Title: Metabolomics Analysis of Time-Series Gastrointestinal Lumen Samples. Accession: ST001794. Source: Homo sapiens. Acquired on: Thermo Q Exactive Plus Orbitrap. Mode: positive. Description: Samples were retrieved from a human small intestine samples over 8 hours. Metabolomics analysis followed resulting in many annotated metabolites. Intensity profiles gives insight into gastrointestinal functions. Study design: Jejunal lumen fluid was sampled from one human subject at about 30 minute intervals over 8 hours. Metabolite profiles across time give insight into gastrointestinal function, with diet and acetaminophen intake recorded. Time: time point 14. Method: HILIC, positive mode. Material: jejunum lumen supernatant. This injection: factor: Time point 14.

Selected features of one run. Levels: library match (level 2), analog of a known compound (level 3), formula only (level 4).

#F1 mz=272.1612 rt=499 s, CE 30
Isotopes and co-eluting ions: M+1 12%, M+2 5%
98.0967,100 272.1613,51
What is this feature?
Ion formula C12H22N3O4+; adduct and structure open.
Assigned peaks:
- 272.1613 = C12H22N3O4+ precursor
- 98.0967 = C6H12N+

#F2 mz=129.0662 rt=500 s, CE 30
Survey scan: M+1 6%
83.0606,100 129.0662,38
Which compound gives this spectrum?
Ion C5H9N2O2+, likely [M+H]+ of C5H8N2O2; structure open. Likely class: Carboxylic acids and derivatives.
Assigned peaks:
- 129.0662 = C5H9N2O2+ precursor
- 83.0606 = C4H7N2+ (CH2O2 lost)
Chance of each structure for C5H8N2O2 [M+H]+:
- 3-methyl-4,5-dihydro-1H-pyrazole-5-carboxylic acid, CC1=NNC(C(=O)O)C1 0.10
- 2-Amino-4-cyanobutanoic acid, N#CCCC(N)C(=O)O 0.06
- 2-methyl-4,5-dihydro-1H-imidazole-5-carboxylic acid, CC1=NCC(C(=O)O)N1 0.05
- 1,4,5,6-tetrahydropyridazine-6-carboxylic acid, O=C(O)C1CCC=NN1 0.04
- not listed 0.75

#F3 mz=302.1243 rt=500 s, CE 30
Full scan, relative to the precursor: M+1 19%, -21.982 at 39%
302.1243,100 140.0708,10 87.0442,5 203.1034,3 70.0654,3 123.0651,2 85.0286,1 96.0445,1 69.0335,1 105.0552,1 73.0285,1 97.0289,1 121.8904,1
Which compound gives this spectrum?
Best ion formula, uncertain: C13H20NO7+.
Assigned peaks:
- 302.1243 = C13H20NO7+ precursor
- 140.0708 = C7H10NO2+
- 123.0651 = C4H11O4+
- 105.0552 = C4H9O3+
- 97.0289 = C5H5O2+
- 96.0445 = C5H6NO+
- 87.0442 = C4H7O2+
- 85.0286 = C4H5O2+
- 73.0285 = C3H5O2+
- 70.0654 = C4H8N+
- 69.0335 = C4H5O+

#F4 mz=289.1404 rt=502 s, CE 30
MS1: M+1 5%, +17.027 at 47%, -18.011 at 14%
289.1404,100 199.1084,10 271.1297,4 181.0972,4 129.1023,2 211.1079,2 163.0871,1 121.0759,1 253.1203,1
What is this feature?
Best ion formula, uncertain: C12H21N2O6+.
Assigned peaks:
- 289.1404 = C12H21N2O6+ precursor
- 271.1297 = C12H19N2O5+ (H2O lost)
- 211.1079 = C10H15N2O3+ (C2H6O3 lost)
- 199.1084 = C9H15N2O3+ (C3H6O3 lost)
- 181.0972 = C9H13N2O2+
- 163.0871 = C9H11N2O+
- 129.1023 = C6H13N2O+
- 121.0759 = C7H9N2+
Chance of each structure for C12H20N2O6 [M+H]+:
- OCCC(O)Cc1cnc(C(O)C(O)C(O)CO)cn1 0.06
- 4-[5-(2,3,4-trihydroxybutyl)pyrazin-2-yl]butane-1,2,3-triol, OCC(O)C(O)Cc1cnc(CC(O)C(O)CO)cn1 (in silico) 0.06
- not listed 0.88

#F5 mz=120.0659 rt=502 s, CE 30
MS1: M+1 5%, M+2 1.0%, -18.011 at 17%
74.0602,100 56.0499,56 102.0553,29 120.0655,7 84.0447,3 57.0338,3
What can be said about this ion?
Ion formula C4H10NO3+; adduct and structure open.
Assigned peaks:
- 120.0655 = C4H10NO3+ precursor
- 102.0553 = C4H8NO2+ (H2O lost)
- 74.0602 = C3H8NO+ (CH2O2 lost)
- 56.0499 = C3H6N+ (CH2O2 + H2O lost)

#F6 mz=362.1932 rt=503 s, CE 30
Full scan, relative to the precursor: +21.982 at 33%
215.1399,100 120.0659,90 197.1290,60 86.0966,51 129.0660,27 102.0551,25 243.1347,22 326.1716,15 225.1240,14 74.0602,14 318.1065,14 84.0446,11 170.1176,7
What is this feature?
Ion C15H28N3O7+, likely [M+H]+ of C15H27N3O7; structure open. Likely class: Polypeptides.
Assigned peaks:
- 326.1716 = C15H24N3O5+ (2 H2O lost)
- 243.1347 = C11H19N2O4+
- 225.1240 = C11H17N2O3+
- 215.1399 = C10H19N2O3+
- 197.1290 = C10H17N2O2+
- 170.1176 = C9H16NO2+
- 129.0660 = C5H9N2O2+
- 120.0659 = C4H10NO3+
- 102.0551 = C4H8NO2+
- 86.0966 = C5H12N+
- 84.0446 = C4H6NO+
- 74.0602 = C3H8NO+

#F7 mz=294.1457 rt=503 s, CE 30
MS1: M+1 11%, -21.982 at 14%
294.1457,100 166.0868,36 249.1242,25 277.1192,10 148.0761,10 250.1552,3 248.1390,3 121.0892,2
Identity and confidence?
Ion formula C14H20N3O4+; adduct and structure open.
Assigned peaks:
- 294.1457 = C14H20N3O4+ precursor
- 277.1192 = C14H17N2O4+ (NH3 lost)
- 250.1552 = C13H20N3O2+ (CO2 lost)
- 249.1242 = C13H17N2O3+ (CH3NO lost)
- 248.1390 = C13H18N3O2+ (CH2O2 lost)
- 166.0868 = C9H12NO2+
- 148.0761 = C9H10NO+

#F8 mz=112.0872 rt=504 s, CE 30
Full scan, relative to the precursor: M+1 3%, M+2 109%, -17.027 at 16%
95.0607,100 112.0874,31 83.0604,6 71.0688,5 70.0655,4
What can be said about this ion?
Ion formula C5H10N3+; adduct and structure open.
Assigned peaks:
- 112.0874 = C5H10N3+ precursor
- 95.0607 = C5H7N2+ (NH3 lost)
- 83.0604 = C4H7N2+ (CH3N lost)
- 70.0655 = C4H8N+ (CH2N2 lost)

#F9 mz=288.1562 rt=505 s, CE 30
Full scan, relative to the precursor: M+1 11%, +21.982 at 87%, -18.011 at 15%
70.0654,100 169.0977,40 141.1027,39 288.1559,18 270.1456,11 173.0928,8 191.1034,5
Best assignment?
Ion C12H22N3O5+, likely [M+H]+ of C12H21N3O5; structure open.
Assigned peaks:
- 288.1559 = C12H22N3O5+ precursor
- 270.1456 = C12H20N3O4+ (H2O lost)
- 191.1034 = C7H15N2O4+ (C5H7NO lost)
- 173.0928 = C7H13N2O3+
- 169.0977 = C8H13N2O2+
- 141.1027 = C7H13N2O+
- 70.0654 = C4H8N+
Chance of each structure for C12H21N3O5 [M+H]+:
- Pro-Ala-Thr, CC(NC(=O)C1CCCN1)C(=O)NC(C(=O)O)C(C)O 0.50
- not listed 0.50

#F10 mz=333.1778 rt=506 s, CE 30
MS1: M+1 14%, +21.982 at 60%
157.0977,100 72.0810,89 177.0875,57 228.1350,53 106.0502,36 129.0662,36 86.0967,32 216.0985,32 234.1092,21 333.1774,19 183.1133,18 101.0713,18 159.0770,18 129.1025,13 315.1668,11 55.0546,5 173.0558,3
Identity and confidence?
Ion C13H25N4O6+, likely [M+H]+ of C13H24N4O6; structure open. Likely class: Polypeptides.
Assigned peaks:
- 333.1774 = C13H25N4O6+ precursor
- 315.1668 = C13H23N4O5+ (H2O lost)
- 234.1092 = C8H16N3O5+ (C5H9NO lost)
- 228.1350 = C10H18N3O3+
- 216.0985 = C8H14N3O4+
- 183.1133 = C9H15N2O2+
- 177.0875 = C6H13N2O4+
- 159.0770 = C6H11N2O3+
- 157.0977 = C7H13N2O2+
- 129.1025 = C6H13N2O+
- 129.0662 = C5H9N2O2+
- 106.0502 = C3H8NO3+
- 101.0713 = C4H9N2O+
- 86.0967 = C5H12N+
- 72.0810 = C4H10N+
- 55.0546 = C4H7+
Chance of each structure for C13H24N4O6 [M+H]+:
- CC(NC(=O)CNC(=O)C(N)C(C)C)C(=O)NC(CO)C(=O)O (in silico) 0.22
- not listed 0.78

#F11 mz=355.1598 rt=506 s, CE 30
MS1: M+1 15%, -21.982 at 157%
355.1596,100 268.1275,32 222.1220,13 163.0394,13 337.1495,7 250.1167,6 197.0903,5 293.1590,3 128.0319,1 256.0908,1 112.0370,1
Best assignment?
Ion C13H24N4NaO6+, likely [M+Na]+ of C13H24N4O6; structure open.
Assigned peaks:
- 355.1596 = C13H24N4NaO6+ precursor
- 337.1495 = C13H22N4NaO5+ (H2O lost)
- 293.1590 = C12H22N4NaO3+ (CH2O3 lost)
- 268.1275 = C10H19N3NaO4+ (C3H5NO2 lost)
- 250.1167 = C10H17N3NaO3+
- 222.1220 = C9H17N3NaO2+
- 197.0903 = C7H14N2NaO3+
- 163.0394 = C9H7O3+
- 128.0319 = C3H7NNaO3+
Chance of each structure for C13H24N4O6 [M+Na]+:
- CC(NC(=O)CNC(=O)C(N)C(C)C)C(=O)NC(CO)C(=O)O (in silico) 0.13
- not listed 0.87

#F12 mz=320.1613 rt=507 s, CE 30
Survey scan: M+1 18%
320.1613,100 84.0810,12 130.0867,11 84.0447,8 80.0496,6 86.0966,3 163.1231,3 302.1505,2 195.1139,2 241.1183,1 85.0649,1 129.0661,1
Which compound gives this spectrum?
Best ion formula, uncertain: C16H22N3O4+.
Assigned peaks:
- 320.1613 = C16H22N3O4+ precursor
- 302.1505 = C16H20N3O3+ (H2O lost)
- 241.1183 = C11H17N2O4+ (C5H5N lost)
- 195.1139 = C10H15N2O2+
- 163.1231 = C10H15N2+
- 130.0867 = C6H12NO2+
- 129.0661 = C5H9N2O2+
- 86.0966 = C5H12N+
- 85.0649 = C5H9O+
- 84.0810 = C5H10N+
- 84.0447 = C4H6NO+
- 80.0496 = C5H6N+

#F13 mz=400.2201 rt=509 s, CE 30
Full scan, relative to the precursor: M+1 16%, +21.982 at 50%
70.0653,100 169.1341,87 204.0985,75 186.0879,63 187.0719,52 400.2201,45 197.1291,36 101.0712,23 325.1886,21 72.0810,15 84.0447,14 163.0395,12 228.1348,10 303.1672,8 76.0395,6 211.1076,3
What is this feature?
Ion C17H30N5O6+, likely [M+H]+ of C17H29N5O6; structure open.
Assigned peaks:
- 400.2201 = C17H30N5O6+ precursor
- 325.1886 = C15H25N4O4+ (C2H5NO2 lost)
- 303.1672 = C12H23N4O5+ (C5H7NO lost)
- 228.1348 = C10H18N3O3+
- 204.0985 = C7H14N3O4+
- 197.1291 = C10H17N2O2+
- 187.0719 = C7H11N2O4+
- 186.0879 = C7H12N3O3+
- 169.1341 = C9H17N2O+
- 163.0395 = C9H7O3+
- 101.0712 = C4H9N2O+
- 84.0447 = C4H6NO+
- 76.0395 = C2H6NO2+
- 72.0810 = C4H10N+
- 70.0653 = C4H8N+
Chance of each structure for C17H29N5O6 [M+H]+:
- CC(C)C(NC(=O)C1CCCN1)C(=O)NC(CCC(N)=O)C(=O)NCC(=O)O (in silico) 0.21
- not listed 0.79

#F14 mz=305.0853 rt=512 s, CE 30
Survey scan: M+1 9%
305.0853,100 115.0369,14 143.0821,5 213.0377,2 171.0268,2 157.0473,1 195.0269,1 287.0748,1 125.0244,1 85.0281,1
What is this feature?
Ion C10H18NaO9+, likely [M+Na]+ of C10H18O9; structure open.
Assigned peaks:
- 305.0853 = C10H18NaO9+ precursor
- 287.0748 = C10H16NaO8+ (H2O lost)
- 213.0377 = C7H10NaO6+ (C3H8O3 lost)
- 171.0268 = C5H8NaO5+
- 157.0473 = C5H10NaO4+
- 115.0369 = C3H8NaO3+

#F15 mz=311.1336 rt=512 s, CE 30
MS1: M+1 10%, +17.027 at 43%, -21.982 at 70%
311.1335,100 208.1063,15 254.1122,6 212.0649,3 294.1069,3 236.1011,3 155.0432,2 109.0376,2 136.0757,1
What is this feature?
Ion C11H20N4NaO5+, likely [M+Na]+ of C11H20N4O5; structure open.
Assigned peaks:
- 311.1335 = C11H20N4NaO5+ precursor
- 294.1069 = C11H17N3NaO5+ (NH3 lost)
- 254.1122 = C9H17N3NaO4+ (C2H3NO lost)
- 236.1011 = C9H15N3NaO3+ (C2H5NO2 lost)
- 212.0649 = C6H11N3NaO4+ (C5H9NO lost)
- 208.1063 = C8H15N3NaO2+
- 155.0432 = C4H8N2NaO3+
- 136.0757 = C8H10NO+
- 109.0376 = C3H6N2NaO+
Chance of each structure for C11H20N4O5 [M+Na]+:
- Val-Asn-Gly, CC(C)C(N)C(=O)NC(CC(N)=O)C(=O)NCC(=O)O 0.35
- not listed 0.65

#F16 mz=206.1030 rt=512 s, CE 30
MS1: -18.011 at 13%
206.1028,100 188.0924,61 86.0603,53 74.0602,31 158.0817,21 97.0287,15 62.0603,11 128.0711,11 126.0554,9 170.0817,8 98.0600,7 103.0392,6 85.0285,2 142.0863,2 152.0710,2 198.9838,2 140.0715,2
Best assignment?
Ion formula C8H16NO5+; adduct and structure open.
Assigned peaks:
- 206.1028 = C8H16NO5+ precursor
- 188.0924 = C8H14NO4+ (H2O lost)
- 170.0817 = C8H12NO3+ (2 H2O lost)
- 158.0817 = C7H12NO3+ (CH4O2 lost)
- 128.0711 = C6H10NO2+ (C2H6O3 lost)
- 126.0554 = C6H8NO2+ (C2H8O3 lost)
- 103.0392 = C4H7O3+
- 98.0600 = C5H8NO+
- 97.0287 = C5H5O2+
- 86.0603 = C4H8NO+
- 74.0602 = C3H8NO+
- 62.0603 = C2H8NO+

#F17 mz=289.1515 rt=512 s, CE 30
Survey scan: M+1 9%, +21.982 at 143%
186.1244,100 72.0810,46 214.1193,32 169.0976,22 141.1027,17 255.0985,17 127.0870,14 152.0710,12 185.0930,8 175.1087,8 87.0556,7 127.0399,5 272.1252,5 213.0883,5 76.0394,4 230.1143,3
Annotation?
Ion C11H21N4O5+, likely [M+H]+ of C11H20N4O5; structure open.
Assigned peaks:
- 272.1252 = C11H18N3O5+ (NH3 lost)
- 214.1193 = C9H16N3O3+ (C2H5NO2 lost)
- 213.0883 = C9H13N2O4+ (C2H8N2O lost)
- 186.1244 = C8H16N3O2+
- 185.0930 = C8H13N2O3+
- 175.1087 = C7H15N2O3+
- 169.0976 = C8H13N2O2+
- 152.0710 = C8H10NO2+
- 141.1027 = C7H13N2O+
- 127.0870 = C6H11N2O+
- 127.0399 = C6H7O3+
- 87.0556 = C3H7N2O+
- 72.0810 = C4H10N+
Chance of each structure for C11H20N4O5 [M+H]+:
- Asn-Val-Gly, CC(C)C(NC(=O)C(N)CC(N)=O)C(=O)NCC(=O)O 0.18
- not listed 0.82

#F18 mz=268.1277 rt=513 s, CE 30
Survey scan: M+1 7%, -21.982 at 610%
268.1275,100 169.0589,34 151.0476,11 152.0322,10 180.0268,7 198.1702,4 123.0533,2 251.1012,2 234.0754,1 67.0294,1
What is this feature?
Ion C10H19N3NaO4+, likely [M+Na]+ of C10H19N3O4; structure open.
Assigned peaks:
- 268.1275 = C10H19N3NaO4+ precursor
- 251.1012 = C10H16N2NaO4+ (NH3 lost)
- 180.0268 = C6H7NNaO4+ (C4H12N2 lost)
- 169.0589 = C5H10N2NaO3+ (C5H9NO lost)
- 152.0322 = C5H7NNaO3+
- 151.0476 = C5H8N2NaO2+
- 123.0533 = C4H8N2NaO+
Chance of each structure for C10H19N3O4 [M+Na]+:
- H-Val-Gln-OH, CC(C)C(N)C(=O)NC(CCC(N)=O)C(=O)O 0.29
- Glutaminyl-Valine, CC(C)C(NC(=O)C(N)CCC(N)=O)C(=O)O 0.06
- not listed 0.65

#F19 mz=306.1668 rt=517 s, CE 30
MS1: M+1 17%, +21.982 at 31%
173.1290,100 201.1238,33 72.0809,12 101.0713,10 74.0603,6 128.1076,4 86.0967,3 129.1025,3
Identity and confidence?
Ion C12H24N3O6+, likely [M+H]+ of C12H23N3O6; structure open.
Assigned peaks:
- 201.1238 = C9H17N2O3+
- 173.1290 = C8H17N2O2+
- 128.1076 = C7H14NO+
- 101.0713 = C4H9N2O+
- 74.0603 = C3H8NO+
- 72.0809 = C4H10N+
Chance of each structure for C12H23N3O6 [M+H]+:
- Thr-Val-Ser, CC(C)C(NC(=O)C(N)C(C)O)C(=O)NC(CO)C(=O)O 0.49
- not listed 0.51

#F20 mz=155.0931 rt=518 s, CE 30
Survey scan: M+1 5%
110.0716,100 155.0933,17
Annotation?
Ion formula C6H11N4O+; adduct and structure open.
Assigned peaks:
- 155.0933 = C6H11N4O+ precursor
- 110.0716 = C5H8N3+ (CH3NO lost)

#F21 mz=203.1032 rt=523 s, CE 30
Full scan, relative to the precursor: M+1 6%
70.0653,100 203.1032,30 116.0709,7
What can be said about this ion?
Ion C8H15N2O4+, likely [M+H]+ of C8H14N2O4; structure open. Likely class: Carboxylic acids and derivatives.
Assigned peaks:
- 203.1032 = C8H15N2O4+ precursor
- 116.0709 = C5H10NO2+ (C3H5NO2 lost)
- 70.0653 = C4H8N+

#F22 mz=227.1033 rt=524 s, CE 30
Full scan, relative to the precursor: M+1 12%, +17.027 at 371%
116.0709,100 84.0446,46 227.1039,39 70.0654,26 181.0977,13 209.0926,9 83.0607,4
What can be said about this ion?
C10H14N2O4, seen as [M+H]+. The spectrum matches PyroGlu-Pro, O=C1CCC(C(=O)N2CCCC2C(=O)O)N1 (MSI level 2).
Assigned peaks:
- 227.1039 = C10H15N2O4+ precursor
- 209.0926 = C10H13N2O3+ (H2O lost)
- 181.0977 = C9H13N2O2+ (CH2O2 lost)
- 116.0709 = C5H10NO2+
- 84.0446 = C4H6NO+ (piece *C1CCC(=O)N1)
- 70.0654 = C4H8N+ pyrrolinium (proline/pyrrolidine immonium)

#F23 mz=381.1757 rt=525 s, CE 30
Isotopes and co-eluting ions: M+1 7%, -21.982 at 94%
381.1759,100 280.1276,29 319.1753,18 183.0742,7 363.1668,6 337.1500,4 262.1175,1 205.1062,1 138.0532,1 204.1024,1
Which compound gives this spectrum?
Ion C15H26N4NaO6+, likely [M+Na]+ of C15H26N4O6; structure open.
Assigned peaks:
- 381.1759 = C15H26N4NaO6+ precursor
- 337.1500 = C13H22N4NaO5+ (C2H4O lost)
- 319.1753 = C14H24N4NaO3+ (CH2O3 lost)
- 280.1276 = C11H19N3NaO4+
- 262.1175 = C11H17N3NaO3+
- 183.0742 = C6H12N2NaO3+
Chance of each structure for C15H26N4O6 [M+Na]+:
- CC(N)C(=O)NC(C)C(=O)N1CCCC1C(=O)NC(C(=O)O)C(C)O (in silico) 0.16
- not listed 0.84

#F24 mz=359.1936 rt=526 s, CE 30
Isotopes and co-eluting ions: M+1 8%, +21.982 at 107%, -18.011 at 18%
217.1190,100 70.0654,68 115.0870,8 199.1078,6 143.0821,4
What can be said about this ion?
Ion C15H27N4O6+, likely [M+H]+ of C15H26N4O6; structure open.
Assigned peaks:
- 217.1190 = C9H17N2O4+
- 199.1078 = C9H15N2O3+
- 115.0870 = C5H11N2O+
- 70.0654 = C4H8N+
Chance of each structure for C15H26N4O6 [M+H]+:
- CC(N)C(=O)NC(C)C(=O)N1CCCC1C(=O)NC(C(=O)O)C(C)O (in silico) 0.20
- not listed 0.80

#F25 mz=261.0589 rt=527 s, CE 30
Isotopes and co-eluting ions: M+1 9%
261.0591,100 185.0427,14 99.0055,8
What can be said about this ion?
Ion formula C8H14NaO8+; adduct and structure open.
Assigned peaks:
- 261.0591 = C8H14NaO8+ precursor
- 185.0427 = C6H10NaO5+ (C2H4O3 lost)
- 99.0055 = C2H4NaO3+

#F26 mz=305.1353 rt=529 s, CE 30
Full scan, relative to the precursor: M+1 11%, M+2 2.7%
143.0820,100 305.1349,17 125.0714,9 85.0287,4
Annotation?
Ion C12H21N2O7+, likely [M+H]+ of C12H20N2O7; structure open.
Assigned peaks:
- 305.1349 = C12H21N2O7+ precursor
- 143.0820 = C6H11N2O2+
- 125.0714 = C6H9N2O+
- 85.0287 = C4H5O2+

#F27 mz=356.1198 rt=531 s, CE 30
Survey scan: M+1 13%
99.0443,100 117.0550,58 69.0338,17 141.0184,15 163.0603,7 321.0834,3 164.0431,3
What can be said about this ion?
Ion formula C12H22NO11+; adduct and structure open.
Assigned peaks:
- 163.0603 = C6H11O5+
- 141.0184 = C6H5O4+
- 117.0550 = C5H9O3+
- 99.0443 = C5H7O2+
- 69.0338 = C4H5O+

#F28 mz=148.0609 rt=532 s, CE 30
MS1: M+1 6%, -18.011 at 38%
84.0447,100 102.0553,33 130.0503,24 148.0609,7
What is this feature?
Ion formula C5H10NO4+; adduct and structure open. Possibly formed in the source.
Assigned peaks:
- 148.0609 = C5H10NO4+ precursor
- 130.0503 = C5H8NO3+ (H2O lost)
- 102.0553 = C4H8NO2+ (CH2O2 lost)
- 84.0447 = C4H6NO+ (CH2O2 + H2O lost)

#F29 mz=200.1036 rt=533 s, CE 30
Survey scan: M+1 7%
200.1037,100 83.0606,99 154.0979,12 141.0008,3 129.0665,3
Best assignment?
Ion formula C8H14N3O3+; adduct and structure open. Likely class: Carboxylic acids and derivatives.
Assigned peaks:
- 200.1037 = C8H14N3O3+ precursor
- 154.0979 = C7H12N3O+ (CH2O2 lost)
- 83.0606 = C4H7N2+
